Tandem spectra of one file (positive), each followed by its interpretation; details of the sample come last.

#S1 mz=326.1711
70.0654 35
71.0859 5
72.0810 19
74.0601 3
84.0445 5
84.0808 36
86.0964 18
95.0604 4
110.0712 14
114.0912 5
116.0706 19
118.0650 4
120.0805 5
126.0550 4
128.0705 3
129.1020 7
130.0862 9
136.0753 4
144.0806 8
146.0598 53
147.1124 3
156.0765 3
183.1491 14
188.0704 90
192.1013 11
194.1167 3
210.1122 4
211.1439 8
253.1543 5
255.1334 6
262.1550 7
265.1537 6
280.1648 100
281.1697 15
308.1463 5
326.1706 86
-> Ion formula C15H24N3O5+; adduct and structure open. Retention 102 s.
Annotated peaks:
- 70.0654 = C4H8N+
- 71.0859 = C5H11+
- 72.0810 = C4H10N+
- 84.0445 = C4H6NO+
- 84.0808 = C5H10N+
- 86.0964 = C5H12N+
- 95.0604 = C5H7N2+
- 110.0712 = C5H8N3+
- 114.0912 = C6H12NO+
- 116.0706 = C5H10NO2+
- 118.0650 = C8H8N+
- 120.0805 = C8H10N+
- 129.1020 = C6H13N2O+
- 130.0862 = C6H12NO2+
- 144.0806 = C10H10N+
- 146.0598 = C9H8NO+
- 183.1491 = C10H19N2O+
- 192.1013 = C11H14NO2+
- 211.1439 = C11H19N2O2+
- 253.1543 = C13H21N2O3+ (C2H3NO2 lost)
- 255.1334 = C12H19N2O4+ (C3H5NO lost)
- 262.1550 = C14H20N3O2+ (CH2O2 + H2O lost)
- 265.1537 = C14H21N2O3+ (CH3NO2 lost)
- 280.1648 = C14H22N3O3+ (CH2O2 lost)
- 326.1706 = C15H24N3O5+ (precursor)

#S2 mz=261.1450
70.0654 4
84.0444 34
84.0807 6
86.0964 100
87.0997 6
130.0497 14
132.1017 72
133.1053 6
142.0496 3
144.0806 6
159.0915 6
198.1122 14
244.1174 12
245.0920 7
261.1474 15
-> Level 2: gamma-Glutamylleucine | C11H20N2O5 | [M+H]+ | CC(C)CC(NC(=O)CCC(N)C(=O)O)C(=O)O Stereochemistry is not determined. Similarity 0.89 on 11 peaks. Retention 70 s.
Annotated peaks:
- 84.0444 = C4H6NO+
- 86.0964 = C5H12N+
- 130.0497 = C5H8NO3+
- 132.1017 = C6H14NO2+
- 142.0496 = C6H8NO3+
- 198.1122 = C10H16NO3+ (CH5NO2 lost)
- 244.1174 = C11H18NO5+ (NH3 lost)

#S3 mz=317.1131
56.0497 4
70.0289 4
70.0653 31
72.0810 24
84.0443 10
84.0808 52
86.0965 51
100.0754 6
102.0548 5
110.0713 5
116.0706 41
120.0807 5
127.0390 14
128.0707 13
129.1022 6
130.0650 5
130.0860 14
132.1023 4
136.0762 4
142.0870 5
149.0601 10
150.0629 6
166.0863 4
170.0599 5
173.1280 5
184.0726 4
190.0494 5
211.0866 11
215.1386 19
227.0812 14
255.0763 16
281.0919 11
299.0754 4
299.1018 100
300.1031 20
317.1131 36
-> Formula only (level 4): C16H16N2O5, [M+H]+. Retention 79 s.
Annotated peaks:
- 56.0497 = C3H6N+
- 70.0289 = C3H4NO+
- 70.0653 = C4H8N+
- 72.0810 = C4H10N+
- 84.0443 = C4H6NO+
- 84.0808 = C5H10N+
- 100.0754 = C5H10NO+
- 102.0548 = C4H8NO2+
- 116.0706 = C5H10NO2+
- 120.0807 = C8H10N+
- 127.0390 = C6H7O3+
- 128.0707 = C6H10NO2+
- 130.0650 = C9H8N+
- 130.0860 = C6H12NO2+
- 136.0762 = C8H10NO+
- 142.0870 = C7H12NO2+
- 149.0601 = C9H9O2+
- 166.0863 = C9H12NO2+
- 170.0599 = C11H8NO+
- 190.0494 = C10H8NO3+
- 211.0866 = C13H11N2O+
- 227.0812 = C13H11N2O2+ (C3H6O3 lost)
- 255.0763 = C14H11N2O3+ (C2H6O2 lost)
- 281.0919 = C16H13N2O3+ (2 H2O lost)
- 299.1018 = C16H15N2O4+ (H2O lost)
- 317.1131 = C16H17N2O5+ (precursor)

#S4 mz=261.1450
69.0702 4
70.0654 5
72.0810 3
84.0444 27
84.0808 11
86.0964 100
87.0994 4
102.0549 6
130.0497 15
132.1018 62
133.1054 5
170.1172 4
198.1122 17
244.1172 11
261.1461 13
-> Putatively gamma-Glutamylleucine (C11H20N2O5, [M+H]+): OC(=O)C(N)CCC(=O)NC(CC(C)C)C(=O)O No standard was run, so an isomer is possible. Belongs to Carboxylic acids and derivatives. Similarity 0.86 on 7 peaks. Retention 60 s.
Annotated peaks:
- 84.0444 = C4H6NO+
- 86.0964 = C5H12N+
- 102.0549 = C4H8NO2+
- 130.0497 = C5H8NO3+
- 132.1018 = C6H14NO2+
- 170.1172 = C9H16NO2+ (C2H5NO3 lost)
- 198.1122 = C10H16NO3+ (CH5NO2 lost)
- 244.1172 = C11H18NO5+ (NH3 lost)
- 261.1461 = C11H21N2O5+ (precursor)

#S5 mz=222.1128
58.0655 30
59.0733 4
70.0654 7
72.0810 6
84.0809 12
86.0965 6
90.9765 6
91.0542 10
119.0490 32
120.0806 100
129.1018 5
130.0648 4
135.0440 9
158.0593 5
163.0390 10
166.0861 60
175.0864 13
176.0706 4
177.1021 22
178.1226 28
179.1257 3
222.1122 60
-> [M+H]+ of C12H15NO3; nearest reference CCC(=O)NC(Cc1ccccc1)C(=O)O, or a close isomer. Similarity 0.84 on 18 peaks. Retention 63 s.
Annotated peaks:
- 58.0655 = C3H8N+
- 70.0654 = C4H8N+
- 72.0810 = C4H10N+
- 84.0809 = C5H10N+
- 86.0965 = C5H12N+
- 91.0542 = C7H7+
- 119.0490 = C8H7O+
- 120.0806 = C8H10N+
- 135.0440 = C8H7O2+ (C4H9NO lost)
- 158.0593 = C10H8NO+ (C2H8O2 lost)
- 163.0390 = C9H7O3+ (C3H9N lost)
- 166.0861 = C9H12NO2+ (C3H4O lost)
- 176.0706 = C10H10NO2+ (C2H6O lost)
- 178.1226 = C11H16NO+ (CO2 lost)
- 222.1122 = C12H16NO3+ (precursor)

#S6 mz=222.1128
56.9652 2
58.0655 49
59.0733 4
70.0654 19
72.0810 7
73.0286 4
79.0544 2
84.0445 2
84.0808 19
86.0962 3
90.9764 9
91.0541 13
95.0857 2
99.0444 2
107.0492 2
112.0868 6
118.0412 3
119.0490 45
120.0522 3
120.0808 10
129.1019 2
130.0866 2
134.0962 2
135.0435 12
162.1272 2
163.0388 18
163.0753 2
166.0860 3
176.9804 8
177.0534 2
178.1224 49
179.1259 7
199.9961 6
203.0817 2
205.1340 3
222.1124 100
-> Ion formula C12H16NO3+; adduct and structure open. Retention 75 s.
Possible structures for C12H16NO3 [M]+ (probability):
- 0.09 C[N+](C)(C)CC(=O)c1ccc(C(=O)O)cc1 (in silico)
- 0.07 C[N+](C)(C)C(C(=O)O)C(=O)c1ccccc1 (in silico)
- 0.84 other
Annotated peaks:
- 58.0655 = C3H8N+
- 70.0654 = C4H8N+
- 72.0810 = C4H10N+
- 73.0286 = C3H5O2+
- 84.0445 = C4H6NO+
- 84.0808 = C5H10N+
- 86.0962 = C5H12N+
- 91.0541 = C7H7+
- 95.0857 = C7H11+
- 119.0490 = C8H7O+
- 120.0808 = C8H10N+
- 135.0435 = C8H7O2+ (C4H9NO lost)
- 163.0388 = C9H7O3+ (C3H9N lost)
- 166.0860 = C9H12NO2+ (C3H4O lost)
- 177.0534 = C10H9O3+ (C2H7N lost)
- 178.1224 = C11H16NO+ (CO2 lost)
- 222.1124 = C12H16NO3+ (precursor)

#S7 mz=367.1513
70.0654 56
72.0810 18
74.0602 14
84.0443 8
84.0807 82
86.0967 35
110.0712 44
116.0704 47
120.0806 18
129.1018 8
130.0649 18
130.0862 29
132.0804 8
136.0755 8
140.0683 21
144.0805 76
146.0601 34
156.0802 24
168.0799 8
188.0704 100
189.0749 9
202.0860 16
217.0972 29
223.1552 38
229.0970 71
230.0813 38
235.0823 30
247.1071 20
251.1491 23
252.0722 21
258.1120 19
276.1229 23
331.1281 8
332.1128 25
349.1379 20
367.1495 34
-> C17H23N2O7+; most likely C17H22N2O7 as [M+H]+. No structure assigned. Retention 62 s.
Possible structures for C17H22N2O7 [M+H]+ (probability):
- 0.09 1-beta-D-Glucopyranosyl-L-tryptophan, NC(Cc1cn(C2OC(CO)C(O)C(O)C2O)c2ccccc12)C(=O)O
- 0.06 Tryptophan 2-C-mannoside, NC(Cc1c(C2OC(CO)C(O)C(O)C2O)[nH]c2ccccc12)C(=O)O
- 0.85 other
Annotated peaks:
- 70.0654 = C4H8N+
- 72.0810 = C4H10N+
- 74.0602 = C3H8NO+
- 84.0443 = C4H6NO+
- 84.0807 = C5H10N+
- 86.0967 = C5H12N+
- 116.0704 = C5H10NO2+
- 120.0806 = C8H10N+
- 129.1018 = C6H13N2O+
- 130.0649 = C9H8N+
- 130.0862 = C6H12NO2+
- 132.0804 = C9H10N+
- 136.0755 = C8H10NO+
- 144.0805 = C10H10N+
- 146.0601 = C9H8NO+
- 156.0802 = C11H10N+
- 168.0799 = C12H10N+
- 188.0704 = C11H10NO2+
- 202.0860 = C12H12NO2+
- 217.0972 = C12H13N2O2+
- 223.1552 = C13H21NO2+•
- 229.0970 = C13H13N2O2+
- 230.0813 = C13H12NO3+
- 235.0823 = C9H15O7+
- 247.1071 = C13H15N2O3+
- 252.0722 = C11H12N2O5+•
- 258.1120 = C15H16NO3+
- 276.1229 = C15H18NO4+ (C2H5NO3 lost)
- 331.1281 = C17H19N2O5+ (2 H2O lost)
- 332.1128 = C17H18NO6+ (H2O + NH3 lost)
- 349.1379 = C17H21N2O6+ (H2O lost)
- 367.1495 = C17H23N2O7+ (precursor)

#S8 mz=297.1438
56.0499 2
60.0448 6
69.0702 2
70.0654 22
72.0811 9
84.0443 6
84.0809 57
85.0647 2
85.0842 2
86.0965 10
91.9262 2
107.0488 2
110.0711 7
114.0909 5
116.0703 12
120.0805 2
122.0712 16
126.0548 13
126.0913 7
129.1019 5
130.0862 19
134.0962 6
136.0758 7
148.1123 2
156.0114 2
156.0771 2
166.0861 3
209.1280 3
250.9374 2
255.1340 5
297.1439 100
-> C14H21N2O5+; most likely C14H20N2O5 as [M+H]+. No structure assigned. Class: Carboxylic acids and derivatives. Retention 57 s.
Possible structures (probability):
- 0.06 CC(=O)NC(CCCCn1cc(O)c(=O)cc1C)C(=O)O as [M+H]+ (in silico)
- 0.04 CC(=O)NC(CCCCn1ccc(=O)c(O)c1C)C(=O)O as [M+H]+ (in silico)
- 0.04 CC(=O)NC(CCCC[n+]1cc(O)cc(CO)c1)C(=O)O as [M]+
- 0.86 other
Annotated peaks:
- 60.0448 = C2H6NO+
- 69.0702 = C5H9+
- 70.0654 = C4H8N+
- 72.0811 = C4H10N+
- 84.0443 = C4H6NO+
- 84.0809 = C5H10N+
- 85.0647 = C5H9O+
- 86.0965 = C5H12N+
- 114.0909 = C6H12NO+
- 116.0703 = C5H10NO2+
- 126.0548 = C6H8NO2+
- 126.0913 = C7H12NO+
- 129.1019 = C6H13N2O+
- 130.0862 = C6H12NO2+
- 134.0962 = C9H12N+
- 136.0758 = C8H10NO+
- 166.0861 = C9H12NO2+
- 209.1280 = C11H17N2O2+ (C3H4O3 lost)
- 255.1340 = C12H19N2O4+ (C2H2O lost)
- 297.1439 = C14H21N2O5+ (precursor)

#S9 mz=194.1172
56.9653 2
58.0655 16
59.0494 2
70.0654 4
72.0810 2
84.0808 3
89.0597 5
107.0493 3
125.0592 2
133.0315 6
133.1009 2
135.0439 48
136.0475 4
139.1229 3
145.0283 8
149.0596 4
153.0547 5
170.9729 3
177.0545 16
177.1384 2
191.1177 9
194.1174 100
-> Ion formula C11H16NO2+; adduct and structure open. Retention 87 s.
Possible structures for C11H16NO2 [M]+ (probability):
- 0.30 (4-carboxyphenyl)methyl-trimethylazanium, C[N+](C)(C)Cc1ccc(C(=O)O)cc1
- 0.04 (3-carboxyphenyl)methyl-trimethylazanium, C[N+](C)(C)Cc1cccc(C(=O)O)c1
- 0.66 other
Annotated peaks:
- 58.0655 = C3H8N+
- 59.0494 = C3H7O+
- 70.0654 = C4H8N+
- 72.0810 = C4H10N+
- 84.0808 = C5H10N+
- 107.0493 = C7H7O+ (C4H9NO lost)
- 135.0439 = C8H7O2+ (C3H9N lost)
- 149.0596 = C9H9O2+ (C2H7N lost)
- 194.1174 = C11H16NO2+ (precursor)

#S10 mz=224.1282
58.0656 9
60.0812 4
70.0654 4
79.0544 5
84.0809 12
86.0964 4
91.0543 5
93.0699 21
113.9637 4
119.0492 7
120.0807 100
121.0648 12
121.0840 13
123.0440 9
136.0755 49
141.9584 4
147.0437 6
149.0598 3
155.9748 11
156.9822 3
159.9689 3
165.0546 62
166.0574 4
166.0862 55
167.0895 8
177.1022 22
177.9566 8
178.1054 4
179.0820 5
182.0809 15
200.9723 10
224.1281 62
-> Ion formula C12H18NO3+; adduct and structure open. Class: Carboxylic acids and derivatives. Retention 55 s.
Annotated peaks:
- 58.0656 = C3H8N+
- 70.0654 = C4H8N+
- 79.0544 = C6H7+
- 84.0809 = C5H10N+
- 91.0543 = C7H7+
- 93.0699 = C7H9+
- 119.0492 = C8H7O+
- 120.0807 = C8H10N+
- 121.0648 = C8H9O+
- 123.0440 = C7H7O2+
- 136.0755 = C8H10NO+ (C4H8O2 lost)
- 147.0437 = C9H7O2+ (C3H11NO lost)
- 165.0546 = C9H9O3+ (C3H9N lost)
- 166.0862 = C9H12NO2+ (C3H6O lost)
- 182.0809 = C9H12NO3+ (C3H6 lost)
- 224.1281 = C12H18NO3+ (precursor)

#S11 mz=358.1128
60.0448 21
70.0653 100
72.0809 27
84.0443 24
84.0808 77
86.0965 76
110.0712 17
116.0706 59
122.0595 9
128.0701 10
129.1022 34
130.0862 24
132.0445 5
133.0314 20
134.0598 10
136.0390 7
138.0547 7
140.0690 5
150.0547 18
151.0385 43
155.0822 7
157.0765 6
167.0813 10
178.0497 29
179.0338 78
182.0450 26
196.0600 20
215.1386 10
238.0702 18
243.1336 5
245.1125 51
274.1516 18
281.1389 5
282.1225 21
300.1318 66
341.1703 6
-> Ion formula C15H20NO9+; adduct and structure open. Retention 67 s.
Annotated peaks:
- 60.0448 = C2H6NO+
- 70.0653 = C4H8N+
- 72.0809 = C4H10N+
- 84.0443 = C4H6NO+
- 84.0808 = C5H10N+
- 86.0965 = C5H12N+
- 116.0706 = C5H10NO2+
- 122.0595 = C7H8NO+
- 128.0701 = C6H10NO2+
- 130.0862 = C6H12NO2+
- 132.0445 = C8H6NO+
- 134.0598 = C8H8NO+
- 136.0390 = C7H6NO2+
- 138.0547 = C7H8NO2+
- 150.0547 = C8H8NO2+
- 151.0385 = C8H7O3+
- 178.0497 = C9H8NO3+
- 179.0338 = C9H7O4+
- 182.0450 = C8H8NO4+
- 196.0600 = C9H10NO4+
- 238.0702 = C11H12NO5+

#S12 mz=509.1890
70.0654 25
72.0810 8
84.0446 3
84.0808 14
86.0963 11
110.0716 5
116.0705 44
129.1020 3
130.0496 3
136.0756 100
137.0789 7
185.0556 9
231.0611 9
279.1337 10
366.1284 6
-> C22H29N4O10+; most likely C22H28N4O10 as [M+H]+. No structure assigned. Retention 91 s.
Possible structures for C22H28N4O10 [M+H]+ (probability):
- 0.22 NC(CC(=O)O)C(=O)NC(CC(=O)O)C(=O)NC(Cc1ccc(O)cc1)C(=O)N1CCCC1C(=O)O (in silico)
- 0.78 other
Annotated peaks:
- 70.0654 = C4H8N+
- 72.0810 = C4H10N+
- 84.0808 = C5H10N+
- 86.0963 = C5H12N+
- 110.0716 = C5H8N3+
- 116.0705 = C5H10NO2+
- 136.0756 = C8H10NO+
- 185.0556 = C7H9N2O4+
- 231.0611 = C8H11N2O6+
- 279.1337 = C14H19N2O4+
- 366.1284 = C16H20N3O7+

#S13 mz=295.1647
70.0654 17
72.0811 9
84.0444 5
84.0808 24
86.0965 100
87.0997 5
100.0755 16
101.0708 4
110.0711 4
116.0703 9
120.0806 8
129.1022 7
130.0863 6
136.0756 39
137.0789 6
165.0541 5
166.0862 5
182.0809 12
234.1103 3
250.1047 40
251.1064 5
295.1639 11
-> [M+H]+ of C15H22N2O4: H-Leu-Tyr-OH, CC(C)CC(N)C(=O)NC(Cc1ccc(O)cc1)C(=O)O, or an isomer much like it. Class: Carboxylic acids and derivatives. Retention 86 s.
Possible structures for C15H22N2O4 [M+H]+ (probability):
- 0.44 H-Leu-Tyr-OH, CC(C)CC(N)C(=O)NC(Cc1ccc(O)cc1)C(=O)O
- 0.07 Ile-Tyr, CCC(C)C(N)C(=O)NC(Cc1ccc(O)cc1)C(=O)O
- 0.49 other
Annotated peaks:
- 70.0654 = C4H8N+
- 72.0811 = C4H10N+
- 84.0444 = C4H6NO+
- 84.0808 = C5H10N+
- 86.0965 = C5H12N+
- 100.0755 = C5H10NO+
- 116.0703 = C5H10NO2+
- 120.0806 = C8H10N+
- 129.1022 = C6H13N2O+
- 130.0863 = C6H12NO2+
- 136.0756 = C8H10NO+
- 165.0541 = C9H9O3+
- 166.0862 = C9H12NO2+
- 182.0809 = C9H12NO3+
- 295.1639 = C15H23N2O4+ (precursor)

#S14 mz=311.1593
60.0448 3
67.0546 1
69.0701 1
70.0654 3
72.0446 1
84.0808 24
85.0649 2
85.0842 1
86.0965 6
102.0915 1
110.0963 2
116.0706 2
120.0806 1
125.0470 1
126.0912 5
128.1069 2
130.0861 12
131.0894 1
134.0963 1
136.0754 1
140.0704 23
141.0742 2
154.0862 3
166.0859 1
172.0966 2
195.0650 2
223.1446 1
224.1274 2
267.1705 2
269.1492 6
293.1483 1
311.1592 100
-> C15H23N2O5+; most likely C15H22N2O5 as [M+H]+. No structure assigned. Class: Carboxylic acids and derivatives. Retention 68 s.
Possible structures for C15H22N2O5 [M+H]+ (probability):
- 0.07 COc1cn(CCCCC(NC(C)=O)C(=O)O)c(C)cc1=O (in silico)
- 0.03 CCc1c(O)c(=O)ccn1CCCCC(NC(C)=O)C(=O)O (in silico)
- 0.90 other
Annotated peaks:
- 60.0448 = C2H6NO+
- 67.0546 = C5H7+
- 69.0701 = C5H9+
- 70.0654 = C4H8N+
- 72.0446 = C3H6NO+
- 84.0808 = C5H10N+
- 85.0649 = C5H9O+
- 86.0965 = C5H12N+
- 102.0915 = C5H12NO+
- 110.0963 = C7H12N+
- 116.0706 = C5H10NO2+
- 120.0806 = C8H10N+
- 126.0912 = C7H12NO+
- 128.1069 = C7H14NO+
- 130.0861 = C6H12NO2+
- 134.0963 = C9H12N+
- 136.0754 = C8H10NO+
- 140.0704 = C7H10NO2+
- 154.0862 = C8H12NO2+
- 166.0859 = C9H12NO2+
- 172.0966 = C8H14NO3+
- 195.0650 = C10H11O4+
- 223.1446 = C12H19N2O2+ (C3H4O3 lost)
- 224.1274 = C12H18NO3+ (C3H5NO2 lost)
- 267.1705 = C14H23N2O3+ (CO2 lost)
- 269.1492 = C13H21N2O4+ (C2H2O lost)
- 293.1483 = C15H21N2O4+ (H2O lost)
- 311.1592 = C15H23N2O5+ (precursor)

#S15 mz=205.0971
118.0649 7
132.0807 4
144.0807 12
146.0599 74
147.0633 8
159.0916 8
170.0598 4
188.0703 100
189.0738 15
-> Level 2: Tryptophan | C11H12N2O2 | [M+H]+ | NC(Cc1c[nH]c2ccccc12)C(=O)O Alternative with the same formula: O=C(O)CNCc1c[nH]c2ccccc12. Class: Indoles and derivatives. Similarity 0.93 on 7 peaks. Retention 68 s.
Annotated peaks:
- 118.0649 = C8H8N+ (C3H5NO2 lost)
- 132.0807 = C9H10N+ (C2H3NO2 lost)
- 144.0807 = C10H10N+ (CH3NO2 lost)
- 146.0599 = C9H8NO+ (C2H5NO lost)
- 159.0916 = C10H11N2+ (CH2O2 lost)
- 170.0598 = C11H8NO+ (H2O + NH3 lost)
- 188.0703 = C11H10NO2+ (NH3 lost)

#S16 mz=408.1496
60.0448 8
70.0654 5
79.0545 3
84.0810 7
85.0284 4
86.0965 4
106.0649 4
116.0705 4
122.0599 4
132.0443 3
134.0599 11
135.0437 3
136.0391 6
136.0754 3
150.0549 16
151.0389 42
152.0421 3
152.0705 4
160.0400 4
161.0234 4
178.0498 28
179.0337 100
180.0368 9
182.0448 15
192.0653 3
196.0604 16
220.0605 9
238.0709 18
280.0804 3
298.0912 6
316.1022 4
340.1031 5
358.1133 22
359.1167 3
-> C16H26NO11+; most likely C16H25NO11 as [M+H]+. No structure assigned. Class: Organooxygen compounds. Retention 68 s.
Possible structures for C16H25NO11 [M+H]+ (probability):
- 0.07 COC1(C(=O)O)CC(O)C(NC(C)=O)C(C(OC(C)=O)C(O)COC(C)=O)O1 (in silico)
- 0.03 COC1(C(=O)O)CC(OC(C)=O)C(NC(C)=O)C(C(O)C(O)COC(C)=O)O1
- 0.90 other
Annotated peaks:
- 60.0448 = C2H6NO+
- 70.0654 = C4H8N+
- 84.0810 = C5H10N+
- 122.0599 = C7H8NO+
- 134.0599 = C8H8NO+
- 136.0391 = C7H6NO2+
- 150.0549 = C8H8NO2+
- 151.0389 = C8H7O3+
- 152.0705 = C8H10NO2+
- 160.0400 = C9H6NO2+
- 161.0234 = C9H5O3+
- 178.0498 = C9H8NO3+
- 179.0337 = C9H7O4+
- 182.0448 = C8H8NO4+
- 196.0604 = C9H10NO4+
- 220.0605 = C11H10NO4+
- 298.0912 = C13H16NO7+
- 340.1031 = C15H18NO8+ (CH8O3 lost)
- 358.1133 = C15H20NO9+ (CH6O2 lost)

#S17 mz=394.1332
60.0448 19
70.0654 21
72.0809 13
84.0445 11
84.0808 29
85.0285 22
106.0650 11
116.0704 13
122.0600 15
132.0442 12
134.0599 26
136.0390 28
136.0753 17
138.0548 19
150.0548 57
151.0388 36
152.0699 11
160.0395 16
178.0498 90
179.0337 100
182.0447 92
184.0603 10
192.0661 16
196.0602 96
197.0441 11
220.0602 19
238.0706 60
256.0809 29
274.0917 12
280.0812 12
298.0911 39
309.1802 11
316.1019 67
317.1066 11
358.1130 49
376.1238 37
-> C15H24NO11+; most likely C15H23NO11 as [M+H]+. No structure assigned. Retention 62 s.
Possible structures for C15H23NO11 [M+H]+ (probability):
- 0.24 CC(=O)NC1C(O)CC(O)(C(=O)O)OC1C(OC(C)=O)C(O)COC(C)=O
- 0.07 CC(=O)NC1C(O)CC(O)(C(=O)O)OC1C(O)C(COC(C)=O)OC(C)=O
- 0.04 CC(=O)NC(C(O)CC(=O)C(=O)O)C(O)C(OC(C)=O)C(O)COC(C)=O
- 0.65 other
Annotated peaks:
- 60.0448 = C2H6NO+
- 70.0654 = C4H8N+
- 72.0809 = C4H10N+
- 84.0445 = C4H6NO+
- 84.0808 = C5H10N+
- 85.0285 = C4H5O2+
- 106.0650 = C7H8N+
- 116.0704 = C5H10NO2+
- 122.0600 = C7H8NO+
- 132.0442 = C8H6NO+
- 134.0599 = C8H8NO+
- 136.0390 = C7H6NO2+
- 136.0753 = C8H10NO+
- 138.0548 = C7H8NO2+
- 150.0548 = C8H8NO2+
- 151.0388 = C8H7O3+
- 152.0699 = C8H10NO2+
- 160.0395 = C9H6NO2+
- 178.0498 = C9H8NO3+
- 179.0337 = C9H7O4+
- 182.0447 = C8H8NO4+
- 184.0603 = C8H10NO4+
- 192.0661 = C10H10NO3+
- 196.0602 = C9H10NO4+
- 197.0441 = C9H9O5+
- 256.0809 = C11H14NO6+
- 274.0917 = C11H16NO7+
- 280.0812 = C13H14NO6+
- 298.0911 = C13H16NO7+ (C2H8O4 lost)
- 316.1019 = C13H18NO8+ (C2H6O3 lost)
- 358.1130 = C15H20NO9+ (2 H2O lost)
- 376.1238 = C15H22NO10+ (H2O lost)

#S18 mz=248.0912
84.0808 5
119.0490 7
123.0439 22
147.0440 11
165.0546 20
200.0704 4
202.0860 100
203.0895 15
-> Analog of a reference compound (O=C(O)C(Cc1ccc(O)cc1)Nc1ccc(O)cc1); mass difference -26.0157, -C2H2. Ion C13H14NO4+, neutral C13H13NO4. The scaffold is a hypothesis. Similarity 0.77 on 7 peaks. Retention 82 s.
Annotated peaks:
- 119.0490 = C8H7O+
- 123.0439 = C7H7O2+
- 147.0440 = C9H7O2+
- 165.0546 = C9H9O3+ (C4H5NO lost)
- 202.0860 = C12H12NO2+ (CH2O2 lost)

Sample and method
Organism or sample type: Mus musculus
Instrument: Q Exactive
Sample: method: C18 UHPLC, Q Exactive, positive mode; material: feces; strain: C57BL/6N
Project: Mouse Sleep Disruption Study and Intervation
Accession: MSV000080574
